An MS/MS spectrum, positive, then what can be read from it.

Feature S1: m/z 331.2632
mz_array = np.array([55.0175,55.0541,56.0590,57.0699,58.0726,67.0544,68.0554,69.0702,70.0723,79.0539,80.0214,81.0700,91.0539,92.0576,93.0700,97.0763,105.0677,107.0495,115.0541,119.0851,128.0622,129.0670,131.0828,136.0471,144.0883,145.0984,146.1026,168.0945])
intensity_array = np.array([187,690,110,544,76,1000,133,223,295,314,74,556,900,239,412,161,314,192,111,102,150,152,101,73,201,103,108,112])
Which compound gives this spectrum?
Main product ions: 93.0700 C7H9+, 91.0539 C7H7+, 81.0700 C6H9+, 67.0544 C5H7+, 57.0699 C4H9+, 55.0541 C4H7+. The ion is C22H35O2+. Elutes at 497 s.

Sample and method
Species: Tunicata
Acquired on: 6545 Q-TOF LC/MS
Preparation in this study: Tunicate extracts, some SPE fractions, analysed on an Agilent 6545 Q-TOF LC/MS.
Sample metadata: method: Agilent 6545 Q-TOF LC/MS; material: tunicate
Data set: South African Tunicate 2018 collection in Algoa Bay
